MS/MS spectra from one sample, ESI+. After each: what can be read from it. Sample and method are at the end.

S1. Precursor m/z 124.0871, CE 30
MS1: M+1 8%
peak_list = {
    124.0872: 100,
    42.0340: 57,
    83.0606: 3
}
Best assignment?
Fragments: 83.0606 C4H7N2+, 42.0340 C2H4N+. Ion C6H10N3+, likely [M+H]+ of C6H9N3; structure open. Estimated probability 0.92. Observed at 6.4 min.
Possible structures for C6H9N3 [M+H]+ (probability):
- 2,4,6-trimethyl-1,3,5-triazine, Cc1nc(C)nc(C)n1, p=43%
- 3,3'-Iminobispropanenitrile, N#CCCNCCC#N, p=10%
- 2,5-dimethylpyrimidin-4-amine, Cc1ncc(C)c(N)n1, p=3%
- none of these, p=44%

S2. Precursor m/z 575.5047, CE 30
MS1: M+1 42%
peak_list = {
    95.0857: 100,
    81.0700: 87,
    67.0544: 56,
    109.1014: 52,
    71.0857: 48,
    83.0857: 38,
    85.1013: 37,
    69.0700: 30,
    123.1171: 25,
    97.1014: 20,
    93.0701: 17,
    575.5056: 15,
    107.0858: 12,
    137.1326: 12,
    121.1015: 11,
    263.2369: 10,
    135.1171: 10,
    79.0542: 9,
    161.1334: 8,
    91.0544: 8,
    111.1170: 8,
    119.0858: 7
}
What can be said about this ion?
Assigned ions: 95.0857 C7H11+, 81.0700 C6H9+. The ion is C37H67O4+. Class: Glycerolipids. Estimated probability 1.00. Observed at 6.4 min.

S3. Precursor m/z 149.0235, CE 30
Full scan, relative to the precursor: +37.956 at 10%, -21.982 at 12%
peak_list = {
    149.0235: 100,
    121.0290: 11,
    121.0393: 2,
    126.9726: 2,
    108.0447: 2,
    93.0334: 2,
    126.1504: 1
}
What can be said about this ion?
Peaks explained: 121.0290 C7H5O2+, 93.0334 C6H5O+. The ion is C8H5O3+. Possibly formed in the source. Estimated probability 1.00. Observed at 6.4 min.

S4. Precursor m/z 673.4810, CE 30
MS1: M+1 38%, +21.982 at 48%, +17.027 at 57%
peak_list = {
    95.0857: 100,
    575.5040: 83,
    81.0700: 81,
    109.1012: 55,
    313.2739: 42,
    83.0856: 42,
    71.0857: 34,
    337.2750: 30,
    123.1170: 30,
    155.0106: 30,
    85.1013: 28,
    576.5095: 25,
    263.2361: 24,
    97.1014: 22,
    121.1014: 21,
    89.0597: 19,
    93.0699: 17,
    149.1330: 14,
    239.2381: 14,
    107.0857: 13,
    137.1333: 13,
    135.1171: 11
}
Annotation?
Peaks explained: 575.5040 C37H67O4+, 95.0857 C7H11+. Ion C37H70O8P+, likely [M+H]+ of C37H69O8P; structure open. Class: Glycerophospholipids. Estimated probability 0.99. Observed at 6.4 min.

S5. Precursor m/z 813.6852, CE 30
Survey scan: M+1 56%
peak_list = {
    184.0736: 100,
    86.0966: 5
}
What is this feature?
[M+H]+ of SM 42:2;O2, C47H93N2O6P. Estimated probability 0.98. Observed at 6.4 min.

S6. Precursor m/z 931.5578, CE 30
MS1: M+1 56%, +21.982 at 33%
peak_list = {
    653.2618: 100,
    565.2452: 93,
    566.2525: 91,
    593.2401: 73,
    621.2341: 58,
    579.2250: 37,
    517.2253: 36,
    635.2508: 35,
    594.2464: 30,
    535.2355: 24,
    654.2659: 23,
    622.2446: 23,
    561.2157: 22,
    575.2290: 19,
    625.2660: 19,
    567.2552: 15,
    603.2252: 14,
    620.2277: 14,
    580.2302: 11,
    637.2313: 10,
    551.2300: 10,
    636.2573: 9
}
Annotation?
Unknown. Observed at 6.4 min.

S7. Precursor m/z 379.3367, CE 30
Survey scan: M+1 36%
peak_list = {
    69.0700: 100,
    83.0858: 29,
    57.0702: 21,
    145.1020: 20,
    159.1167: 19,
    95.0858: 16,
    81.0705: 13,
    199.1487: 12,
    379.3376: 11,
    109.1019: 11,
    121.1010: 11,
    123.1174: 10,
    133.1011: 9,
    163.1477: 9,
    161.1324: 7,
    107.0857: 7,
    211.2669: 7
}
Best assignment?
Fragment formulas: 145.1020 C11H13+, 83.0858 C6H11+, 69.0700 C5H9+, 57.0702 C4H9+. The ion is C28H43+. Class: Steroids and steroid derivatives. Estimated probability 0.99. Observed at 6.4 min.
Possible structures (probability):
- Ergosterol, CC(C)C(C)C=CC(C)C1CCC2C3=CC=C4CC(O)CCC4(C)C3CCC21C as [M+H-H2O]+, p=30%
- CC1=C(C=CC2=CCCC3(C)C2CCC3C(C)C=CC(C)C(C)C)CC(O)CC1 as [M+H-H2O]+, p=4%
- 5alpha-ergosta-7,22-diene-3beta,5-diol, CC(C)C(C)C=CC(C)C1CCC2C3=CCC4(O)CC(O)CCC4(C)C3CCC21C as [M+H-2H2O]+, p=4%
- CC(C)C(C)C=CC(C)C1CCC2C3C(O)C=C4CC(O)CCC4(C)C3CCC12C as [M+H-2H2O]+, p=4%
- none of these, p=58%

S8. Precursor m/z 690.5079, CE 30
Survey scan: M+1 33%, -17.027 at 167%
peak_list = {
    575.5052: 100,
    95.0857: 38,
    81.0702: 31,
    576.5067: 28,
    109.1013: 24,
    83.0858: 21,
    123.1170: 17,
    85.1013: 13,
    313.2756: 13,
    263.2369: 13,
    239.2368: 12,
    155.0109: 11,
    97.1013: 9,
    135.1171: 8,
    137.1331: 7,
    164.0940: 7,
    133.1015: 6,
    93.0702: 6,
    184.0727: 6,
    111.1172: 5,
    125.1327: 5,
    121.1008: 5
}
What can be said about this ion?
Peaks explained: 109.1013 C8H13+, 95.0857 C7H11+, 83.0858 C6H11+, 81.0702 C6H9+. The ion is C37H73NO8P+. Class: Glycerophospholipids. Estimated probability 1.00. Observed at 6.4 min.

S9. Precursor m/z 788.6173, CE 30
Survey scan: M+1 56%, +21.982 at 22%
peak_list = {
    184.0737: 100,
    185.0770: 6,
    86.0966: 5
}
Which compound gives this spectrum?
Assigned ions: 184.0737 C5H15NO4P+, 86.0966 C5H12N+. [M+H]+ of PC 36:1, C44H86NO8P. Estimated probability 0.95. Observed at 6.4 min.

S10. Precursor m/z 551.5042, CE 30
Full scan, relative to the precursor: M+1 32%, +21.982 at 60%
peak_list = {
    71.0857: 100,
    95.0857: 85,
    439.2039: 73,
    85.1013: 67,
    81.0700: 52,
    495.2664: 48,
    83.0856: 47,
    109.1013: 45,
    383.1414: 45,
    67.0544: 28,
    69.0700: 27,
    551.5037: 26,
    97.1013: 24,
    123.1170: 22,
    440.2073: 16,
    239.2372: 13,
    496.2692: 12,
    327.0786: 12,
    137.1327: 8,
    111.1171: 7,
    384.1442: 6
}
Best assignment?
Assigned ions: 95.0857 C7H11+, 85.1013 C6H13+, 81.0700 C6H9+, 71.0857 C5H11+. The ion is C35H67O4+. Class: Glycerolipids. Estimated probability 0.98. Observed at 6.4 min.

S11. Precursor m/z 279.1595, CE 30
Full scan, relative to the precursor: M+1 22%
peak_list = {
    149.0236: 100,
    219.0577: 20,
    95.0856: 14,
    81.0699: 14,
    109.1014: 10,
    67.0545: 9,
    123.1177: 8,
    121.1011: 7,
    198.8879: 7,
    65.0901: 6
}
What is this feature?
Fragment formulas: 149.0236 C8H5O3+, 95.0856 C7H11+, 81.0699 C6H9+. Level 3: C16H22O4 | [M+H]+ | Dibutyl phthalate or isomer | CCCCOC(=O)c1ccccc1C(=O)OCCCC. (Benzenoids > Benzene and substituted derivatives). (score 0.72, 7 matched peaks). Observed at 6.4 min.

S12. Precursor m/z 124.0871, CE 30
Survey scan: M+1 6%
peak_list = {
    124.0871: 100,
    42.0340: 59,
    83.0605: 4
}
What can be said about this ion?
Assigned ions: 83.0605 C4H7N2+, 42.0340 C2H4N+. Ion C6H10N3+, likely [M+H]+ of C6H9N3; structure open. Estimated probability 0.92. Observed at 6.5 min.
Possible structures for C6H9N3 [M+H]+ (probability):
- 2,4,6-trimethyl-1,3,5-triazine, Cc1nc(C)nc(C)n1, p=43%
- 3,3'-Iminobispropanenitrile, N#CCCNCCC#N, p=10%
- 2,5-dimethylpyrimidin-4-amine, Cc1ncc(C)c(N)n1, p=3%
- none of these, p=44%

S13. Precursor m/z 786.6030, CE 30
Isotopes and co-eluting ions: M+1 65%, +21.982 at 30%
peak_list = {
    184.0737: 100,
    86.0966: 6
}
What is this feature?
Assigned ions: 184.0737 C5H15NO4P+, 86.0966 C5H12N+. phosphatidylcholine; PC 36:2; C44H84NO8P; [M+H]+. Observed at 6.5 min.

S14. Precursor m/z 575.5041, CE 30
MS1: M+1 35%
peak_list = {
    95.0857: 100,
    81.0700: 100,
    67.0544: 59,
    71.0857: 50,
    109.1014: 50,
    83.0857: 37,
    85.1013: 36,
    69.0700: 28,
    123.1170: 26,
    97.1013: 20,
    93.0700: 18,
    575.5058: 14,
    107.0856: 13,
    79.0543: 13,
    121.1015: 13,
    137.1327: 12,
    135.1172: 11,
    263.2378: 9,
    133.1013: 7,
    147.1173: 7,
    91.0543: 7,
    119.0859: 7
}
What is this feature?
Assigned ions: 95.0857 C7H11+, 81.0700 C6H9+. The ion is C37H67O4+. Class: Glycerolipids. Estimated probability 1.00. Observed at 6.5 min.

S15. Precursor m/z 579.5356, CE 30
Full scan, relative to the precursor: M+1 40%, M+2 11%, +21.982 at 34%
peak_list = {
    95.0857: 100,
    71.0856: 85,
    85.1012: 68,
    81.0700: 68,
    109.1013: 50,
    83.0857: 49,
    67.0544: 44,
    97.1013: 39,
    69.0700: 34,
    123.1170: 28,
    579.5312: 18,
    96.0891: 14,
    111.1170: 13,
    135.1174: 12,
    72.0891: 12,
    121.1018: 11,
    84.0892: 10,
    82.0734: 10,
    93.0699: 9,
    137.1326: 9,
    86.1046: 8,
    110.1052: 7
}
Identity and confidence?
Main product ions: 95.0857 C7H11+, 85.1012 C6H13+, 71.0856 C5H11+. The ion is C37H71O4+. Class: Glycerolipids. Estimated probability 1.00. Observed at 6.5 min.

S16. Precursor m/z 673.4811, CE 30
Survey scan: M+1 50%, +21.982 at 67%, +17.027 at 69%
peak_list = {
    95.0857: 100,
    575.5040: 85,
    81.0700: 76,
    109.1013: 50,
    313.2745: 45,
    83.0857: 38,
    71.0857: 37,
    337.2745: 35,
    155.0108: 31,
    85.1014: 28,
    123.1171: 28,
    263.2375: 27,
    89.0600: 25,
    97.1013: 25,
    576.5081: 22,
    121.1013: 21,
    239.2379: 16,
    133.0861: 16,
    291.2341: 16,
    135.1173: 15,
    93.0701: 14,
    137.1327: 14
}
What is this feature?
Assigned ions: 575.5040 C37H67O4+, 109.1013 C8H13+, 95.0857 C7H11+, 81.0700 C6H9+. Ion C37H70O8P+, likely [M+H]+ of C37H69O8P; structure open. Class: Glycerophospholipids. Estimated probability 0.99. Observed at 6.5 min.

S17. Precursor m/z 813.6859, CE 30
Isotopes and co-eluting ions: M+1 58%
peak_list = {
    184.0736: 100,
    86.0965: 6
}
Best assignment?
[M+H]+ of SM 42:2;O2, C47H93N2O6P. Estimated probability 0.98. Observed at 6.5 min.

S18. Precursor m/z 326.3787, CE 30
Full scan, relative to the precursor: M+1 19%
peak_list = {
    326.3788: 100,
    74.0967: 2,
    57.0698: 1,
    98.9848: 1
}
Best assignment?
Fragments: 74.0967 C4H12N+, 57.0698 C4H9+. The ion is C22H48N+. Class: Organonitrogen compounds. Estimated probability 1.00. Observed at 6.5 min.

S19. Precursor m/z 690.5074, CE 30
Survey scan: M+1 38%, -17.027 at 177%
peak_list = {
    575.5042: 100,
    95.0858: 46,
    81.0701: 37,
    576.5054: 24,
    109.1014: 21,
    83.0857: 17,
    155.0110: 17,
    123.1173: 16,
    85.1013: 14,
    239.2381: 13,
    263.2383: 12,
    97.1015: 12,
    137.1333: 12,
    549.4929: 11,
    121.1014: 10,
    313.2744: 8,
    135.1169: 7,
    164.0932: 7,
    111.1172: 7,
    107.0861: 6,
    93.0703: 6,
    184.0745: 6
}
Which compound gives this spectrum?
Assigned ions: 155.0110 C3H8O5P+, 123.1173 C9H15+, 109.1014 C8H13+, 95.0858 C7H11+, 83.0857 C6H11+, 81.0701 C6H9+. The ion is C37H73NO8P+. Class: Glycerophospholipids. Estimated probability 1.00. Observed at 6.5 min.

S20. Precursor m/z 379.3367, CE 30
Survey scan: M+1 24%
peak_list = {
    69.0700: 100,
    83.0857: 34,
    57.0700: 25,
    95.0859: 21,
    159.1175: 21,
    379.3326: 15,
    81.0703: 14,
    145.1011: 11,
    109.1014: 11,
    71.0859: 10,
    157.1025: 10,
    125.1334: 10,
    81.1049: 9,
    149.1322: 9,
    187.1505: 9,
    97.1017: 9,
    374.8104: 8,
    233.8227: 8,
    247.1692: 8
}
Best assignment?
Fragments: 83.0857 C6H11+, 69.0700 C5H9+. The ion is C28H43+. Class: Steroids and steroid derivatives. Estimated probability 0.99. Observed at 6.5 min.
Possible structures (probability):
- Ergosterol, CC(C)C(C)C=CC(C)C1CCC2C3=CC=C4CC(O)CCC4(C)C3CCC21C as [M+H-H2O]+, p=30%
- CC1=C(C=CC2=CCCC3(C)C2CCC3C(C)C=CC(C)C(C)C)CC(O)CC1 as [M+H-H2O]+, p=4%
- 5alpha-ergosta-7,22-diene-3beta,5-diol, CC(C)C(C)C=CC(C)C1CCC2C3=CCC4(O)CC(O)CCC4(C)C3CCC21C as [M+H-2H2O]+, p=4%
- CC(C)C(C)C=CC(C)C1CCC2C3C(O)C=C4CC(O)CCC4(C)C3CCC12C as [M+H-2H2O]+, p=4%
- none of these, p=58%

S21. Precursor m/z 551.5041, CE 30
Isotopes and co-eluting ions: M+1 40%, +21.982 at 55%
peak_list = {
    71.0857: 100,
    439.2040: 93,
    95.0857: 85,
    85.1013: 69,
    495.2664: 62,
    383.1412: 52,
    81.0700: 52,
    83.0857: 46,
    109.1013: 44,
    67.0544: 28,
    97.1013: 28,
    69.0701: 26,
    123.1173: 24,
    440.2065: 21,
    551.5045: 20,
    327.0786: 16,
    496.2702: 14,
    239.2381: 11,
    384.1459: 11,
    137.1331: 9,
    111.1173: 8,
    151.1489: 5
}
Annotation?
Main product ions: 95.0857 C7H11+, 85.1013 C6H13+, 71.0857 C5H11+. The ion is C35H67O4+. Class: Glycerolipids. Estimated probability 0.98. Observed at 6.5 min.

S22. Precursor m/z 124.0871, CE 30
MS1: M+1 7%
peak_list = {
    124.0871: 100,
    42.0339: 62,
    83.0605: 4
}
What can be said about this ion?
Fragment formulas: 83.0605 C4H7N2+, 42.0339 C2H4N+. Ion C6H10N3+, likely [M+H]+ of C6H9N3; structure open. Estimated probability 0.92. Observed at 6.5 min.
Possible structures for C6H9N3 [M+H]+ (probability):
- 2,4,6-trimethyl-1,3,5-triazine, Cc1nc(C)nc(C)n1, p=43%
- 3,3'-Iminobispropanenitrile, N#CCCNCCC#N, p=10%
- 2,5-dimethylpyrimidin-4-amine, Cc1ncc(C)c(N)n1, p=3%
- none of these, p=44%

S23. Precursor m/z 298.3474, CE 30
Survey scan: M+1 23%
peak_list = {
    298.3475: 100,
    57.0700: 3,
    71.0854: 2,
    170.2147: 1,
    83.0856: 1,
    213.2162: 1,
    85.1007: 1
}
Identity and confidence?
Assigned ions: 85.1007 C6H13+, 83.0856 C6H11+, 71.0854 C5H11+, 57.0700 C4H9+. The ion is C20H44N+. Class: Organonitrogen compounds. Estimated probability 1.00. Observed at 6.5 min.

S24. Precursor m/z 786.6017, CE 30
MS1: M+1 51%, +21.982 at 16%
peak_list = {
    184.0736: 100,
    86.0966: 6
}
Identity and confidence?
Fragments: 184.0736 C5H15NO4P+, 86.0966 C5H12N+. Lipid: PC 36:2 (C44H84NO8P, [M+H]+). Observed at 6.5 min.

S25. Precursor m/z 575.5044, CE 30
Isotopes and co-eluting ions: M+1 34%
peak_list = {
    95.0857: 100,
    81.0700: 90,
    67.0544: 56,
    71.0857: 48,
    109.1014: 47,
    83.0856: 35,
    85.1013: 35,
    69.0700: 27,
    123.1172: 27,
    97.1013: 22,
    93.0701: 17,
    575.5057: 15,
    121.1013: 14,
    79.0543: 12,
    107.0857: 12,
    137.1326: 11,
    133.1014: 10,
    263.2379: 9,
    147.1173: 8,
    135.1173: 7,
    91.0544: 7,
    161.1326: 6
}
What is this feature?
Fragments: 95.0857 C7H11+, 81.0700 C6H9+, 67.0544 C5H7+. The ion is C37H67O4+. Class: Glycerolipids. Estimated probability 1.00. Observed at 6.6 min.

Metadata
MS platform: Thermo Orbitrap Exploris 120
Run details: treatment: psychrophilic isolate inoculated, 6.5 C for 10 days; material: sterilized milk culture; method: positive ion mode; strain: isolate D73; group: psychrophile; chromatography: Reversed phase; ACQUITY UPLC HSS T3 (150 x 2.1mm,1.8um)
Project: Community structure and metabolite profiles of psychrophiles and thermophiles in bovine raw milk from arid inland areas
